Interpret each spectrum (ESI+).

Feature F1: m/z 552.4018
strong (>30%): 184.0729 [C5H15NO4P+] 552.4022 [C28H59NO7P+ (precursor)]
medium (5-30%): 104.1062 [C5H14NO+] 185.0743 550.3834
weak (<5%): 86.0966 125.0002 184.0378 [C4H11NO5P+] 258.1096 369.3408 534.3887
Annotation: LPC 20:0, C28H58NO7P, [M+H]+; lysophosphatidylcholine by its class-specific fragments. Observed at 7.8 min.

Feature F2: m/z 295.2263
strong (>30%): 151.1113 [C10H15O+] 277.2151 [C18H29O2+ (loss of H2O)] 295.2258 [C18H31O3+ (precursor)]
medium (5-30%): 93.0700 [C7H9+] 95.0858 [C7H11+] 105.0708 [C8H9+] 107.0861 [C8H11+] 109.0635 109.1014 [C8H13+] 119.0852 [C9H11+] 121.1009 [C9H13+] 123.0789 123.1161 [C9H15+] 133.1018 [C10H13+] 135.1165 [C10H15+] 137.0959 [C9H13O+] 137.1313 139.1104 147.1175 [C11H15+] 149.1317 [C11H17+] 153.1268 [C10H17O+] 165.1276 [C11H17O+] 249.2203 [C17H29O+ (loss of CH2O2)] 253.1796 [C15H25O3+ (loss of C3H6)] 278.2190
weak (<5%): 81.0718 97.0653 [C6H9O+] 97.1016 [C7H13+] 111.0810 [C7H11O+] 125.0970 [C8H13O+] 152.1169 161.1314 189.1582 207.1742 [C14H23O+ (loss of C4H8O2)] 235.1668 259.2053 [C18H27O+ (loss of 2 H2O)]
Annotation: Likely formula C18H30O3 ([M+H]+, ion C18H31O3+). (p = 0.92). Observed at 8.0 min.
Candidates for C18H30O3 [M+H]+, with the chance of each: CCCc1oc(CCCCCCCCC(=O)O)c(C)c1C (0.45); not listed (0.55)

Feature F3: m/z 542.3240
strong (>30%): 184.0730 [C5H15NO4P+]
medium (5-30%): 104.1074 [C5H14NO+] 125.0000 [C2H6O4P+] 185.0759 542.3241 [C28H49NO7P+ (precursor)]
weak (<5%): 86.0974 524.3143
Annotation: Level 3: LPC 20:5 | C28H48NO7P | [M+H]+. Observed at 6.5 min.

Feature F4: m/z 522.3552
strong (>30%): 184.0731 [C5H15NO4P+]
medium (5-30%): 104.1075 [C5H14NO+] 124.9996 [C2H6O4P+] 185.0759 504.3451 [C26H51NO6P+ (loss of H2O)] 522.3556 [C26H53NO7P+ (precursor)]
weak (<5%): 258.1100 339.2894 [C21H39O3+]
Annotation: [M+H]+ of LPC 18:1, C26H52NO7P (rule-based lipid annotation). Double-bond position and branching are not determined. Observed at 7.1 min.

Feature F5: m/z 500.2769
strong (>30%): 328.2628 [C22H34NO+] 359.2577 [C23H35O3+]
medium (5-30%): 91.0550 [C7H7+] 93.0702 [C7H9+] 95.0864 [C7H11+] 98.9845 [H4O4P+] 105.0703 [C8H9+] 107.0863 [C8H11+] 117.0699 [C9H9+] 119.0853 [C9H11+] 121.1011 [C9H13+] 129.0545 [C6H9O3+] 131.0851 [C10H11+] 133.1007 [C10H13+] 145.1008 [C11H13+] 147.1167 [C11H15+] 157.1007 [C12H13+] 159.1168 [C12H15+] 161.1323 [C12H17+] 173.0199 173.1323 [C13H17+] 201.1632 [C15H21+] 216.0629 [C5H15NO6P+] 329.2668 360.2618
weak (<5%): 79.0553 81.0714 135.1162 [C10H15+] 143.0852 [C11H11+] 155.0106 171.1156 185.1324 [C14H17+] 187.1476 [C14H19+] 267.2096 285.2209 [C20H29O+] 361.2646
Annotation: Fragments are those of a lysophosphatidylethanolamine. Mass fits LPE 20:5, C25H42NO7P, as [M+H]+. Double-bond position and branching are not determined. Observed at 6.5 min.

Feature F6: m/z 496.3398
strong (>30%): 184.0731 [C5H15NO4P+]
medium (5-30%): 104.1075 [C5H14NO+] 124.9997 [C2H6O4P+] 185.0762 313.2733 [C19H37O3+] 496.3397 [C24H51NO7P+ (precursor)]
weak (<5%): 86.0976 258.1099 478.3293 [C24H49NO6P+ (loss of H2O)]
Annotation: [M+H]+ of LPC 16:0, C24H50NO7P (rule-based lipid annotation). Observed at 7.0 min.

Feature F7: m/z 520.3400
strong (>30%): 184.0730 [C5H15NO4P+] 379.2844 [C23H39O4+]
medium (5-30%): 104.1070 [C5H14NO+] 185.0757 305.2475 [C20H33O2+] 306.2488 361.2730 [C23H37O3+] 380.2887 459.2519 477.2570 520.3375 [C26H51NO7P+ (precursor)]
weak (<5%): 86.0976 98.9865 125.0012 149.1320 173.0194 258.1085 337.2738 348.2936 460.2501 478.2607 502.3308
Annotation: [M+H]+ of LPC 18:2, C26H50NO7P (rule-based lipid annotation). Observed at 6.8 min.

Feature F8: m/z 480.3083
strong (>30%): 339.2892 [C21H39O3+]
medium (5-30%): 308.2945 [C20H38NO+] 340.2921
weak (<5%): 98.9851 155.0102 [C3H8O5P+] 173.0205 265.2526 309.2976 341.2954
Annotation: LPE 18:1, C23H46NO7P, [M+H]+; lysophosphatidylethanolamine by its class-specific fragments. Observed at 7.1 min.

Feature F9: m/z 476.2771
strong (>30%): 335.2582 [C21H35O3+]
medium (5-30%): 93.0710 98.9829 107.0844 133.1020 [C10H13+] 135.1180 151.9827 195.0045 [C5H8O6P+] 241.0308 285.2441 304.2602 335.2067 336.2613 341.1718 [C14H30O7P+] 476.2730 [C23H43NO7P+ (precursor)]
Annotation: Level 3: LPE 18:3 | C23H42NO7P | [M+H]+. Double-bond position and branching are not determined. Observed at 6.5 min.

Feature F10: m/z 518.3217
strong (>30%): 104.1074 [C5H14NO+] 459.2477 [C21H41NaO7P+ (loss of C3H9N)]
medium (5-30%): 146.9815 [C2H5NaO4P+] 184.0724 313.2732 [C19H37O3+] 460.2512 478.3292 518.3224
weak (<5%): 86.0974 [C5H12N+] 314.2766 461.2532 515.3120 515.8133
Annotation: Tentative: LPC 16:0 (C24H50NO7P, [M+Na]+). Observed at 7.0 min.

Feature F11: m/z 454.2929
strong (>30%): 313.2736 [C19H37O3+]
medium (5-30%): 282.2790 [C18H36NO+] 314.2763
weak (<5%): 239.2363 283.2841 315.2798
Annotation: Level 3: LPE 16:0 | C21H44NO7P | [M+H]+. Observed at 7.0 min.

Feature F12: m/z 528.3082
strong (>30%): 387.2898 [C25H39O3+] 388.2918
medium (5-30%): 91.0547 [C7H7+] 93.0708 [C7H9+] 105.0690 [C8H9+] 117.0699 [C9H9+] 119.0851 [C9H11+] 121.1002 [C9H13+] 131.0869 133.1026 145.1008 [C11H13+] 216.0630 [C5H15NO6P+] 356.2932 449.1961
weak (<5%): 79.0552 95.0870 98.9854 109.1016 135.1178 142.0251 143.0857 [C11H11+] 147.1188 159.1151 161.1338 173.0198 173.1347 184.0739 187.1457 313.2532 [C22H33O+] 357.3017 389.2955
Annotation: lysophosphatidylethanolamine; LPE 22:5; C27H46NO7P; [M+H]+. Observed at 7.0 min.

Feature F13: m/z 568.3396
strong (>30%): 184.0730 [C5H15NO4P+]
medium (5-30%): 104.1074 [C5H14NO+] 124.9994 [C2H6O4P+] 185.0758 568.3401 [C30H51NO7P+ (precursor)]
weak (<5%): 86.0978 258.1098 387.2892 [C25H39O3+] 550.3304
Annotation: lysophosphatidylcholine; LPC 22:6; C30H50NO7P; [M+H]+. Double-bond position and branching are not determined. Observed at 6.8 min.

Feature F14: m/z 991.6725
strong (>30%): 496.3399 [C24H51NO7P+]
medium (5-30%): 104.1074 [C5H14NO+] 184.0731 [C5H15NO4P+] 497.3431 991.6722 [C48H101N2O14P2+ (precursor)]
weak (<5%): 478.3294 498.3447
Annotation: Ion formula C48H101N2O14P2+; adduct and structure open. (p = 0.98). Observed at 7.0 min.

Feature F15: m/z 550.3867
strong (>30%): 184.0729 [C5H15NO4P+]
medium (5-30%): 104.1076 [C5H14NO+] 124.9994 [C2H6O4P+] 185.0760 550.3843 [C28H57NO7P+ (precursor)]
weak (<5%): 86.0978 258.1109 [C8H21NO6P+] 367.3245 532.3732
Annotation: Fragments are those of a lysophosphatidylcholine. Mass fits LPC 20:1, C28H56NO7P, as [M+H]+. Observed at 7.8 min.

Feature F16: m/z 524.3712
strong (>30%): 184.0731 [C5H15NO4P+]
medium (5-30%): 104.1074 [C5H14NO+] 185.0757 506.3624 [C26H53NO6P+ (loss of H2O)] 524.3712 [C26H55NO7P+ (precursor)]
weak (<5%): 124.9998 [C2H6O4P+] 258.1093 341.3048 [C21H41O3+]
Annotation: [M+H]+ of LPC 18:0, C26H54NO7P (rule-based lipid annotation). Observed at 7.6 min.

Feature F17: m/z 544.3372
strong (>30%): 104.1074 [C5H14NO+] 485.2636 [C23H43NaO7P+ (loss of C3H9N)]
medium (5-30%): 146.9820 [C2H5NaO4P+] 339.2890 [C21H39O3+] 340.2920 486.2681 487.2704 504.3448 544.3366 [C26H52NNaO7P+ (precursor)]
weak (<5%): 86.0973 [C5H12N+] 184.0726 475.2104 505.3481 541.3304 541.8295
Annotation: Level 3: C26H52NO7P | [M+Na]+ | LPC 18:1 or isomer. The chain is known only by its carbons and double bonds. Compound class: lysophosphatidylcholine. Observed at 7.2 min.

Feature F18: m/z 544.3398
strong (>30%): 184.0730 [C5H15NO4P+]
medium (5-30%): 104.1078 [C5H14NO+] 125.0004 [C2H6O4P+] 185.0765 544.3398 [C28H51NO7P+ (precursor)]
weak (<5%): 86.0970 258.1089 526.3287
Annotation: Level 3: LPC 20:4 | C28H50NO7P | [M+H]+. Observed at 6.8 min.

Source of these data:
Source given for the study: food metagenome
Instrument: maXis
Setting: solid material, frozen
Extract: ethanol-water (19:1)
Method: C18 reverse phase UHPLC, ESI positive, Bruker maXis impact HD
Material: Herring_raw
Data set: GFOP - Food - Beverage - Data set 1
Repository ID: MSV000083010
